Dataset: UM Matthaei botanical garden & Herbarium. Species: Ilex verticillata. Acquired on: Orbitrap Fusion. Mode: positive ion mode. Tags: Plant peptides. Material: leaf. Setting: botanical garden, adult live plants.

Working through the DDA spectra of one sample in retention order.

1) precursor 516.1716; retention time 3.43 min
85.0288 5 C4H5O2+
123.0441 31 C7H7O2+
139.0388 100 C7H7O3+
165.0545 13 C9H9O3+
173.0442 4 C7H9O5+
179.0340 5 C9H7O4+
183.0666 3
273.0751 61 C15H13O5+
273.1034 5
291.0860 38 C15H15O6+
297.0587 5
299.0539 4
303.0850 4
329.0862 3
334.8633 7
334.9000 4
334.9264 3
431.0938 6
Assignment: Ion C22H30NO13+, likely [M+NH4]+ of C22H26O13; structure open.

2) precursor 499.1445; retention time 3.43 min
85.0289 3 C4H5O2+
123.0442 40 C7H7O2+
139.0388 100 C7H7O3+
147.0441 4 C9H7O2+
151.0392 4 C8H7O3+
159.0287 3
163.0391 3 C9H7O3+
165.0546 10 C9H9O3+
173.0438 5 C7H9O5+
179.0339 9
273.0756 30 C15H13O5+
279.0498 3
291.0854 17 C15H15O6+
297.0600 3
303.0857 4
347.0951 3
431.0971 3
499.1376 21
Assignment: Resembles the [M+H]+ spectrum of Catechin 3-O-glucose (OCC1OC(OC2Cc3c(O)cc(O)cc3OC2c2ccc(O)c(O)c2)C(O)C(O)C1O, m/z 453.1391); the precursor differs by +CH2O2. So [M+H]+ of C22H26O13. The scaffold is a hypothesis.

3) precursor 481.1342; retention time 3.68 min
85.0289 2 C4H5O2+
123.0441 42 C7H7O2+
139.0388 100 C7H7O3+
147.0439 4 C9H7O2+
151.0387 3 C8H7O3+
165.0546 6 C9H9O3+
273.0753 35 C15H13O5+
291.0858 6 C15H15O6+
Assignment: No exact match. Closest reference: Catechin 3-O-glucose, OCC1OC(OC2Cc3c(O)cc(O)cc3OC2c2ccc(O)c(O)c2)C(O)C(O)C1O ([M+H]+ 453.1391), shifted by +27.9949 (+CO). Likely C22H24O12, observed as [M+H]+. The link is tentative.

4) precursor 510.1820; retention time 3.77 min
69.0339 2
85.0289 53 C4H5O2+
91.0394 5 C3H7O3+
97.0288 13 C5H5O2+
99.0442 3
109.0285 2
122.0964 4
127.0390 24 C6H7O3+
137.0227 10 C7H5O3+
145.0493 52 C6H9O4+
163.0602 19 C6H11O5+
169.0493 100 C8H9O4+
197.0461 2
233.1917 2
366.8404 3
387.9365 3
413.7094 2
Assignment: Ion formula C20H32NO14+; adduct and structure open.

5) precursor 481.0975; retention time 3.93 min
85.0287 10 C4H5O2+
123.0441 12 C7H7O2+
149.0231 18 C8H5O3+
153.0180 68 C7H5O4+
167.0337 5 C8H7O4+
179.0336 5 C9H7O4+
195.0285 29 C9H7O5+
231.0648 14 C13H11O4+
259.0598 100 C14H11O5+
273.0746 7 C15H13O5+
287.0545 44 C15H11O6+
296.0702 4
305.0651 100 C15H13O7+
314.0805 16
319.0807 6 C16H15O7+
320.0685 7
338.0797 5
440.1133 4
Assignment: Ion C21H21O13+, likely [M+H]+ of C21H20O13; structure open.

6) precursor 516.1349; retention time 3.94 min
85.0289 3 C4H5O2+
153.0180 17 C7H5O4+
159.0287 4 C6H7O5+
195.0285 6 C9H7O5+
259.0597 19 C14H11O5+
287.0546 13 C15H11O6+
305.0651 100 C15H13O7+
463.0863 4
Assignment: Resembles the [M+NH4]+ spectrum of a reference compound (O=C1c2c(O)cc(O)cc2OC(c2ccc(O)c(OC3OC(CO)C(O)C(O)C3O)c2)C1O, m/z 484.1450); the precursor differs by +O2. That gives C21H22O14 ([M+NH4]+). The formula is firmer than the structure.

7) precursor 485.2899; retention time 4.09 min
119.0857 17 C9H11+
145.1014 9 C11H13+
159.1168 13 C12H15+
161.1329 10 C12H17+
173.1321 22 C13H17+
175.1476 11 C13H19+
187.1485 13 C14H19+
203.1428 16 C14H19O+
215.1431 11 C15H19O+
217.1223 9 C14H17O2+
233.1170 25 C14H17O3+
251.1273 100 C14H19O4+
403.2629 17 C28H35O2+ loss of CH6O4
421.2743 27 C28H37O3+ loss of CH2O2 + H2O
439.2824 27 C28H39O4+ loss of CH2O2
449.2680 14 C29H37O4+ loss of 2 H2O
467.2795 25 C29H39O5+ loss of H2O
485.2876 34 C29H41O6+ (precursor)
Assignment: Ion formula C29H41O6+; adduct and structure open.

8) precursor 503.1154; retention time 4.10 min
89.0602 3 C4H9O2+
131.0490 4 C9H7O+
137.0597 7 C8H9O2+
159.1167 4 C12H15+
163.0752 15 C10H11O2+
173.1322 3 C13H17+
185.0421 13 C6H10NaO5+
203.1431 2 C14H19O+
233.1158 2 C12H18NaO3+
251.1281 8 C14H19O4+
253.1428 4 C14H21O4+
311.1267 2
327.0465 3 C15H12NaO7+
334.8823 3
337.0521 19 C13H14NaO9+
341.0627 31 C16H14NaO7+
439.2847 4
503.1150 100 C22H24NaO12+ (precursor)
Assignment: Ion C22H24NaO12+, likely [M+Na]+ of C22H24O12; structure open.

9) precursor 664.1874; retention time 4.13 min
123.0440 11 C7H7O2+
159.0286 3
165.0548 3
191.0335 31 C10H7O4+
203.0338 3
301.0703 100 C16H13O6+
313.0694 4
325.0701 4 C18H13O6+
343.0807 39 C18H15O7+
435.1076 24 C24H19O8+
453.1183 8 C24H21O9+
Assignment: Ion C30H34NO16+, likely [M+NH4]+ of C30H30O16; structure open.

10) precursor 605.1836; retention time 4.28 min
52.9710 3
84.0778 2
113.1161 2
185.0419 3
216.8618 2
217.0470 25 C10H10NaO4+
218.0546 22 C10H11NaO4+•
234.1036 2
380.1072 100 C16H21NaO9+•
381.1160 7 C16H22NaO9+
427.1336 3
443.1273 4
489.1954 3
505.2232 2
605.1819 57 C27H34NaO14+ (precursor)
Assignment: Ion C27H34NaO14+, likely [M+Na]+ of C27H34O14; structure open.
Possible structures for C27H34O14 [M+Na]+ (probability): COc1cc(C(=O)C(CO)Oc2c(OC)cc(C=CCO)cc2OC2OC(CO)C(O)C(O)C2O)cc(OC)c1O (in silico) 0.11 | COc1cc(C=CCO)cc2c1OC(CO)C(c1cc(OC)c(OC3OC(CO)C(O)C(O)C3O)c(OC)c1O)O2 (in silico) 0.04 | something else 0.85

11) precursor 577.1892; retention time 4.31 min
72.9179 2
115.0762 2 C6H11O2+
162.0247 2
185.0419 6 C6H10NaO5+
189.0518 10 C9H10NaO3+
190.0596 4 C9H11NaO3+•
219.0626 4 C10H12NaO4+
280.0660 2
303.8499 2
352.1125 18 C15H21NaO8+•
353.1212 3 C15H22NaO8+
382.1227 7 C16H23NaO9+•
415.1359 13 C20H24NaO8+
547.1802 8 C25H32NaO12+ loss of CH2O
577.1885 100 C26H34NaO13+ (precursor)
Assignment: Ion C26H34NaO13+, likely [M+Na]+ of C26H34O13; structure open.

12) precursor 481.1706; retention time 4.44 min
137.0596 26 C8H9O2+
147.0439 12 C9H7O2+
153.0185 6 C7H5O4+
153.0544 100 C8H9O3+
177.0543 6 C10H9O3+
179.0700 16 C10H11O3+
195.0286 3
195.0652 2
245.0443 7 C13H9O5+
259.0595 9 C14H11O5+
287.0551 5 C15H11O6+
305.0660 8 C15H13O7+
319.0807 10 C16H15O7+
319.1173 21 C17H19O6+
481.1695 2 C23H29O11+ (precursor)
Assignment: Ion formula C23H29O11+; adduct and structure open. Likely class: Flavonoids.
